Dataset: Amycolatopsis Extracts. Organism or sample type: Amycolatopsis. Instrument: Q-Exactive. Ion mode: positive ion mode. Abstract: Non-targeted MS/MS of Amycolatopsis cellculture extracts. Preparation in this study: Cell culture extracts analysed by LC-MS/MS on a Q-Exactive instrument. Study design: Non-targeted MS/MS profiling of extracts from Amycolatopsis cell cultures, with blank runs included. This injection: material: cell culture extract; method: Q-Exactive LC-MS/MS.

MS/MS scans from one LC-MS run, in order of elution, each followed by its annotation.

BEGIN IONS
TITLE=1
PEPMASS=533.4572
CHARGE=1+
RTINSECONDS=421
95.049 2
123.044 3
137.096 8 C9H13O+
141.055 5 C7H9O3+
179.107 100 C11H15O2+
263.164 24 C16H23O3+
447.349 4 C28H47O4+ loss of C6H14
449.399 7 C29H53O3+ loss of C5H8O
533.462 13 C34H61O4+ (precursor)
END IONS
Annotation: Best ion formula, uncertain: C34H61O4+. (p = 0.84)

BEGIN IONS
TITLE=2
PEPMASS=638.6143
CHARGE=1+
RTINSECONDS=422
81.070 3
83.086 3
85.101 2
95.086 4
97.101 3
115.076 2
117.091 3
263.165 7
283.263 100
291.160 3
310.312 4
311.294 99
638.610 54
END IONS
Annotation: Unassigned.

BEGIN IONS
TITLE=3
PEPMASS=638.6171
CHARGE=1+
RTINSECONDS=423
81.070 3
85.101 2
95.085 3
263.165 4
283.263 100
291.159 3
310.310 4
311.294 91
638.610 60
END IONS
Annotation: No confident match or formula.

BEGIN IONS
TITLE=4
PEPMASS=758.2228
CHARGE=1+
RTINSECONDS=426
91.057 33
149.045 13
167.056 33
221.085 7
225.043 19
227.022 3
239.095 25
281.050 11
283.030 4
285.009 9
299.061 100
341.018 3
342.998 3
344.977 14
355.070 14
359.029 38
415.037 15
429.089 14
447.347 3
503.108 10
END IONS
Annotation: Not annotated.

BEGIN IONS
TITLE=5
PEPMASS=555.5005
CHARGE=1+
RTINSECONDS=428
81.070 88 C6H9+
83.086 100 C6H11+
85.101 27 C6H13+
95.086 96 C7H11+
97.101 99 C7H13+
109.101 74 C8H13+
111.117 48 C8H15+
121.101 39 C9H13+
123.117 42 C9H15+
133.101 39 C10H13+
135.117 21 C10H15+
147.117 30 C11H15+
149.132 23 C11H17+
155.143 22 C10H19O+
161.133 31 C12H17+
165.128 21 C11H17O+
175.148 27 C13H19+
245.227 79 C18H29+
263.237 84 C18H31O+
281.248 45 C18H33O2+
299.257 42 C18H35O3+
537.488 21 C34H65O4+ loss of H2O
END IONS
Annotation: Ion C34H67O5+, likely [M+H]+ of C34H66O5; structure open. (p = 0.81)

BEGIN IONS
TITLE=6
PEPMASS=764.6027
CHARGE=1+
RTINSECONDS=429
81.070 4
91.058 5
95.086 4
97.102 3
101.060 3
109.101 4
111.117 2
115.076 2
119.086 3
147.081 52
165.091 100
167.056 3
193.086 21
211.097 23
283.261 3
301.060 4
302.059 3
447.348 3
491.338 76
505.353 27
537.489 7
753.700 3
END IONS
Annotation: Not annotated.

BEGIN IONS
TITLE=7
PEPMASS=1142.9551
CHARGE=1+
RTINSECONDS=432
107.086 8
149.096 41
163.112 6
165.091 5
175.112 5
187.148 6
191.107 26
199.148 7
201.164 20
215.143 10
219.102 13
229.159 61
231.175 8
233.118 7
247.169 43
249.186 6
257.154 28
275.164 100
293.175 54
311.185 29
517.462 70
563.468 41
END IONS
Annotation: Unassigned.

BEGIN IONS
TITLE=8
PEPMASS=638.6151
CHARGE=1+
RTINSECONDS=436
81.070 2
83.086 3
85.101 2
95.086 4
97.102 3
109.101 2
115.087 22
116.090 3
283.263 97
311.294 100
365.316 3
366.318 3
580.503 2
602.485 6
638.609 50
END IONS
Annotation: Unknown.

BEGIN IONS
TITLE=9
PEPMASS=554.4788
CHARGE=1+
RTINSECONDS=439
107.086 9 C8H11+
109.101 5 C8H13+
119.086 3
121.101 4 C9H13+
137.096 4 C9H13O+
147.081 2
149.096 4 C10H13O+
165.091 100 C10H13O2+
193.086 22 C11H13O3+
211.097 22 C11H15O4+
264.269 9 C18H34N+
END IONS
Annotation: Ion formula C33H64NO5+; adduct and structure open. (p = 0.98)

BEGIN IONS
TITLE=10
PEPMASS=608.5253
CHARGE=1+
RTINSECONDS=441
85.101 19 C6H13+
89.060 13
117.091 12 C6H13O2+
121.029 7 C7H5O2+
139.039 8 C7H7O3+
153.055 7 C8H9O3+
159.081 26 C11H11O+
177.091 100 C11H13O2+
181.050 88 C9H9O4+
191.107 19 C12H15O2+
195.102 74 C11H15O3+
199.060 26 C9H11O5+
201.092 12 C13H13O2+
219.102 34 C13H15O3+
237.113 90 C13H17O4+
255.232 17 C16H31O2+
265.179 12 C16H25O3+
433.332 55
447.343 12
451.341 7 C27H47O5+
507.405 57 C31H55O5+
517.461 39 C34H61O3+ loss of C3H9NO2
END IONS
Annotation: Ion C37H70NO5+, likely [M+NH4]+ of C37H66O5; structure open. (p = 0.90)

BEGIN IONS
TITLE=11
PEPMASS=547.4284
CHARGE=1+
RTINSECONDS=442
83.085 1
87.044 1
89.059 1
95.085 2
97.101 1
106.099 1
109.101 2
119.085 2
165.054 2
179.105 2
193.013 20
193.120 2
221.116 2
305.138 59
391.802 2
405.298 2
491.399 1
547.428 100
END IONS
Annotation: Not annotated.

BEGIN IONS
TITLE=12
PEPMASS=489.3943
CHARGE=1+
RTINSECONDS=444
85.101 13 C6H13+
97.101 2
123.044 7 C7H7O2+
131.086 3
137.060 3
139.039 7 C7H7O3+
145.101 2
149.096 5 C10H13O+
159.081 27 C11H11O+
165.055 39 C9H9O3+
173.096 8 C12H13O+
177.091 81 C11H13O2+
179.107 14 C11H15O2+
191.107 10 C12H15O2+
193.122 2
195.102 100 C11H15O3+
201.091 9 C13H13O2+
219.102 18 C13H15O3+
221.118 4 C13H17O3+
237.112 39 C13H17O4+
447.392 8
489.396 2 C31H53O4+ (precursor)
END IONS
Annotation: Ion formula C31H53O4+; adduct and structure open. This ion alone may not settle the call. (p = 0.91)
